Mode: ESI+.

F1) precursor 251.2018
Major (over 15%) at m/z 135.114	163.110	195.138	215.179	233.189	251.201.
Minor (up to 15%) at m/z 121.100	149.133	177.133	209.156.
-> Composition C16H27O2+; not identified further. It comes off at 7.9 min.
Peak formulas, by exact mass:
- 251.201 = C16H27O2+ (precursor)
- 233.189 = C16H25O+ (loss of H2O)
- 215.179 = C16H23+ (loss of 2 H2O)
- 195.138 = C12H19O2+ (loss of C4H8)
- 163.110 = C11H15O+ (loss of C5H12O)
- 149.133 = C11H17+
- 121.100 = C9H13+

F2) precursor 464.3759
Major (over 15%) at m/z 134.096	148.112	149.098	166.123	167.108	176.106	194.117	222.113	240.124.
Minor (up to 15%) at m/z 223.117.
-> Composition C28H50NO4+; not identified further. Likely class: Fatty Acyls. It comes off at 11.5 min.
Peak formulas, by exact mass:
- 240.124 = C12H18NO4+
- 222.113 = C12H16NO3+
- 194.117 = C11H16NO2+
- 176.106 = C11H14NO+
- 167.108 = C10H15O2+
- 166.123 = C10H16NO+
- 149.098 = C10H13O+
- 148.112 = C10H14N+
- 134.096 = C9H12N+

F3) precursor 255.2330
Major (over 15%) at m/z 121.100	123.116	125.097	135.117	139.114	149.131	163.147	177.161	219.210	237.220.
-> Composition C16H31O2+; not identified further. It comes off at 9.2 min.
Peak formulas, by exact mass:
- 237.220 = C16H29O+ (loss of H2O)
- 219.210 = C16H27+ (loss of 2 H2O)
- 135.117 = C10H15+
- 125.097 = C8H13O+
- 123.116 = C9H15+
- 121.100 = C9H13+

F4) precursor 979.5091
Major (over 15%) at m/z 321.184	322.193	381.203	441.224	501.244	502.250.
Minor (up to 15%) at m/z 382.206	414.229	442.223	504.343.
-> Composition C52H76NaO16+; not identified further. Likely class: Prenol lipids. It comes off at 8.5 min.

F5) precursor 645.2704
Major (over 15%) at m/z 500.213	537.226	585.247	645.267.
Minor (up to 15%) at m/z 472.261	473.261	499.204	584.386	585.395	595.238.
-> C36H38N4NaO6+; most likely C36H38N4O6 as [M+Na]+. No structure assigned. Likely class: Tetrapyrroles and derivatives. Another ion of the same compound would help confirm this. It comes off at 10.6 min.
Peak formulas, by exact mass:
- 645.267 = C36H38N4NaO6+ (precursor)
- 585.247 = C34H34N4NaO4+ (loss of C2H4O2)

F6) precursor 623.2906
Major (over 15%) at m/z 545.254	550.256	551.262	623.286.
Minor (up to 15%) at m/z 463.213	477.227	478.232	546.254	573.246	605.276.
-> C36H39N4O6+; most likely C36H38N4O6 as [M+H]+. No structure assigned. Likely class: Tetrapyrroles and derivatives. It comes off at 10.6 min.
Peak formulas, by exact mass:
- 623.286 = C36H39N4O6+ (precursor)
- 605.276 = C36H37N4O5+ (loss of H2O)
- 573.246 = C35H33N4O4+ (loss of CH6O2)
- 550.256 = C35H36NO5+ (loss of CH3N3O)
- 545.254 = C34H33N4O3+ (loss of C2H6O3)

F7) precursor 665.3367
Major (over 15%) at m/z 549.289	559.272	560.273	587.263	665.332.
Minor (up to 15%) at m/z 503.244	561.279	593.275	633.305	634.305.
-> C39H45N4O6+; most likely C39H44N4O6 as [M+H]+. No structure assigned. Likely class: Tetrapyrroles and derivatives. It comes off at 11.7 min.
Peak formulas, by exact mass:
- 665.332 = C39H45N4O6+ (precursor)
- 633.305 = C38H41N4O5+ (loss of CH4O)
- 593.275 = C35H37N4O5+ (loss of C4H8O)
- 587.263 = C36H35N4O4+ (loss of C3H10O2)
- 559.272 = C35H35N4O3+
- 549.289 = C34H37N4O3+

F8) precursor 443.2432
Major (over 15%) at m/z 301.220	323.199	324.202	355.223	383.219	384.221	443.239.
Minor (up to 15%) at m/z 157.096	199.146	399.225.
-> C24H36NaO6+; most likely C24H36O6 as [M+Na]+. No structure assigned. It comes off at 8.8 min.
Peak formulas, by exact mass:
- 443.239 = C24H36NaO6+ (precursor)
- 383.219 = C22H32NaO4+ (loss of C2H4O2)

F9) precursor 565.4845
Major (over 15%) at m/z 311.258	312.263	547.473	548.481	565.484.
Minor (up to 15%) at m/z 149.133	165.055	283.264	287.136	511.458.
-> C35H65O5+; most likely C35H64O5 as [M+H]+. No structure assigned. Likely class: Glycerolipids. It comes off at 12.8 min.
Peak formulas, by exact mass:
- 565.484 = C35H65O5+ (precursor)
- 547.473 = C35H63O4+ (loss of H2O)
- 311.258 = C19H35O3+
- 283.264 = C18H35O2+
- 165.055 = C9H9O3+
- 149.133 = C11H17+

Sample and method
Organism: Cyanobacteria
Instrument: maXis
Study design: A crude extract library of field-collected marine cyanobacteria from Panama and the Red Sea, profiled by LC-MS/MS for natural product discovery. Each run is a different field collection, with no designed comparison between groups.
Preparation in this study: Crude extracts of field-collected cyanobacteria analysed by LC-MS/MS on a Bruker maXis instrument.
Sample metadata: method: maXis LC-MS/MS; material: field-collected marine cyanobacteria crude extract
Dataset: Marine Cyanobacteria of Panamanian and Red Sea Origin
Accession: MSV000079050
